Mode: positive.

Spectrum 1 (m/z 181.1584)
55.0547|354 [C4H7+ (C8H14O lost)]
67.0549|227 [C5H7+ (C7H14O lost)]
69.0703|337 [C5H9+ (C7H12O lost)]
81.0704|617 [C6H9+ (C6H12O lost)]
83.0859|682 [C6H11+ (C6H10O lost)]
93.0699|199 [C7H9+ (C5H12O lost)]
95.0857|409 [C7H11+ (C5H10O lost)]
97.0649|155 [C6H9O+ (C6H12 lost)]
97.1020|309 [C7H13+ (C5H8O lost)]
107.0857|337 [C8H11+ (C4H10O lost)]
111.0805|142 [C7H11O+ (C5H10 lost)]
121.1007|421 [C9H13+ (C3H8O lost)]
163.1488|676 [C12H19+ (H2O lost)]
181.1591|999 [precursor]
-> Ion formula C12H21O+; adduct and structure open.

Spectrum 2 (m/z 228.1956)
55.0547|234 [C4H7+ (C9H19NO2 lost)]
67.0548|353 [C5H7+ (C8H19NO2 lost)]
69.0703|217 [C5H9+ (C8H17NO2 lost)]
81.0704|455 [C6H9+ (C7H17NO2 lost)]
83.0858|366 [C6H11+ (C7H15NO2 lost)]
93.0699|102 [C7H9+ (C6H17NO2 lost)]
95.0858|999 [C7H11+ (C6H15NO2 lost)]
97.1020|197 [C7H13+ (C6H13NO2 lost)]
109.1016|531 [C8H13+ (C5H13NO2 lost)]
119.0861|102 [C9H11+ (C4H15NO2 lost)]
123.1170|82 [C9H15+ (C4H11NO2 lost)]
133.1008|133 [C10H13+ (C3H13NO2 lost)]
175.1485|278 [C13H19+ (2 H2O + NH3 lost)]
193.1576|97
-> Ion formula C13H26NO2+; adduct and structure open. Likely class: Fatty Acyls.

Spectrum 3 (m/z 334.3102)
57.0705|545 [C4H9+]
67.0549|681 [C5H7+]
69.0704|257 [C5H9+]
71.0860|441 [C5H11+]
81.0704|998 [C6H9+]
85.1015|419 [C6H13+]
89.0597|931
93.0700|208 [C7H9+]
95.0858|999 [C7H11+]
109.1016|641 [C8H13+]
121.1006|267 [C9H13+]
123.1169|356 [C9H15+]
135.1163|228 [C10H15+ (C12H25NO lost)]
317.2832|425
-> Ion formula C22H40NO+; adduct and structure open.

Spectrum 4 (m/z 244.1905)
55.0549|479 [C4H7+ (C9H19NO3 lost)]
57.0706|236 [C4H9+ (C9H17NO3 lost)]
67.0550|262 [C5H7+ (C8H19NO3 lost)]
69.0705|608 [C5H9+ (C8H17NO3 lost)]
81.0706|674 [C6H9+ (C7H17NO3 lost)]
83.0860|999 [C6H11+ (C7H15NO3 lost)]
93.0702|254 [C7H9+ (C6H17NO3 lost)]
95.0860|471 [C7H11+ (C6H15NO3 lost)]
97.1012|805 [C7H13+ (C6H13NO3 lost)]
104.1077|888 [C5H14NO+ (C8H12O2 lost)]
107.0860|379 [C8H11+ (C5H15NO3 lost)]
121.1009|451 [C9H13+ (C4H13NO3 lost)]
163.1470|660
181.1592|424 [C12H21O+ (CH5NO2 lost)]
-> Ion formula C13H26NO3+; adduct and structure open.

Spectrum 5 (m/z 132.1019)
60.0814|379 [C3H10N+ (C3H4O2 lost)]
69.0704|42 [C5H9+ (CH5NO2 lost)]
72.0812|205 [C4H10N+ (C2H4O2 lost)]
73.0288|999 [C3H5O2+ (C3H9N lost)]
86.0970|774 [C5H12N+ (CH2O2 lost)]
87.0560|42
87.1005|43
90.0551|814 [C3H8NO2+ (C3H6 lost)]
91.0550|407
105.0698|123
114.0914|54 [C6H12NO+ (H2O lost)]
116.0619|48
129.0703|66
132.1022|819 [precursor]
-> Ion C6H14NO2+, likely [M+H]+ of C6H13NO2; structure open.

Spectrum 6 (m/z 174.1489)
79.0550|42 [C6H7+ (C3H13NO2 lost)]
81.0704|60 [C6H9+ (C3H11NO2 lost)]
91.0550|103 [C7H7+ (C2H13NO2 lost)]
93.0698|63 [C7H9+ (C2H11NO2 lost)]
95.0858|42 [C7H11+ (C2H9NO2 lost)]
105.0698|80
115.0750|999 [C6H11O2+ (C3H9N lost)]
117.0698|78
119.0862|78
131.0849|498
132.0892|88
133.1008|60
145.1016|110
174.1500|224 [precursor]
-> Ion C9H20NO2+, likely [M]+ of C9H20NO2; structure open. Likely class: Organonitrogen compounds.
Possible structures for C9H20NO2 [M]+ (probability): Butyrylcholine, CCCC(=O)OCC[N+](C)(C)C: 47%; trimethyl-[2-(2-methylpropanoyloxy)ethyl]azanium, CC(C)C(=O)OCC[N+](C)(C)C: 22%; something else: 31%

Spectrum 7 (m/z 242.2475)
55.0547|239 [C4H7+ (C11H25NO lost)]
57.0704|851 [C4H9+ (C11H23NO lost)]
67.0547|117 [C5H7+ (C10H25NO lost)]
69.0703|321 [C5H9+ (C10H23NO lost)]
70.0656|197 [C4H8N+ (C11H24O lost)]
71.0859|601 [C5H11+ (C10H21NO lost)]
83.0859|233 [C6H11+ (C9H21NO lost)]
84.0816|175 [C5H10N+ (C10H22O lost)]
85.1014|373 [C6H13+ (C9H19NO lost)]
87.0271|130
95.0855|124 [C7H11+ (C8H21NO lost)]
97.1019|131 [C7H13+ (C8H19NO lost)]
104.1074|999 [C5H14NO+ (C10H18 lost)]
242.2500|751 [precursor]
-> Ion C15H32NO+, likely [M+H]+ of C15H31NO; structure open.
Possible structures for C15H31NO [M+H]+ (probability): N-pentadecylidenehydroxylamine, CCCCCCCCCCCCCCC=NO: 8%; N-tetradecylmethanimine oxide, C=[N+]([O-])CCCCCCCCCCCCCC: 3%; something else: 89%

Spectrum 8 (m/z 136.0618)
80.0499|8
91.0551|6
94.0404|13 [C4H4N3+ (CH2N2 lost)]
108.0816|9
119.0360|27 [C5H3N4+ (NH3 lost)]
136.0621|999 [precursor]
-> Ion formula C5H6N5+; adduct and structure open.

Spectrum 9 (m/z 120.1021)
56.0500|22
58.0659|27
59.0691|18
59.0735|39
60.0770|25
60.0815|18
74.0607|64 [C3H8NO+ (C2H6O lost)]
79.0542|44
91.0543|59
93.0700|89
102.0551|21
102.0917|752 [C5H12NO+ (H2O lost)]
103.0540|39
120.1013|999 [precursor]
-> Ion formula C5H14NO2+; adduct and structure open.

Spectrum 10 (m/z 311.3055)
57.0704|176 [C4H9+]
71.0860|113 [C5H11+]
85.1015|66 [C6H13+]
228.2327|34
270.2809|999 [C17H36NO+ (C2H3N lost)]
271.2809|73
-> Ion formula C19H39N2O+; adduct and structure open. Another ion of the same compound would help confirm this.

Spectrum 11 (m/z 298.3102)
57.0706|36 [C4H9+]
60.0816|25 [C3H10N+]
69.0705|10 [C5H9+]
71.0861|18 [C5H11+]
74.0607|11 [C3H8NO+]
83.0861|9 [C6H11+]
85.1017|10 [C6H13+]
88.0766|46 [C4H10NO+]
102.0918|24 [C5H12NO+ (C14H28 lost)]
116.1078|18 [C6H14NO+ (C13H26 lost)]
130.1222|28 [C7H16NO+ (C12H24 lost)]
144.1385|13 [C8H18NO+ (C11H22 lost)]
256.2642|113 [C16H34NO+ (C3H6 lost)]
298.3096|999 [precursor]
-> Ion formula C19H40NO+; adduct and structure open.

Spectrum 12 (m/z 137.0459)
80.0497|19
91.0551|8
94.0407|45 [C4H4N3+ (HNCO lost)]
94.0659|13
95.0858|11
108.0812|26
109.0112|11
109.0760|23
110.0349|33 [C4H4N3O+ (HCN lost)]
119.0359|94 [C5H3N4+ (H2O lost)]
121.0893|15
121.1008|37
137.0456|999 [precursor]
-> Ion C5H5N4O+, likely [M+H]+ of C5H4N4O; structure open.
Possible structures for C5H4N4O [M+H]+ (probability): Hypoxanthine, Oc1ncnc2nc[nH]c12: 15%; Allopurinol, Oc1ncnc2n[nH]cc12: 10%; 2-Hydroxypurine, O=c1ncc2[nH]cnc2[nH]1: 9%; something else: 66%

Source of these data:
Study organism: Rattus norvegicus
Instrument: Thermo Q Exactive HF-X Orbitrap
Method: positive ion mode, reversed phase HSS T3
This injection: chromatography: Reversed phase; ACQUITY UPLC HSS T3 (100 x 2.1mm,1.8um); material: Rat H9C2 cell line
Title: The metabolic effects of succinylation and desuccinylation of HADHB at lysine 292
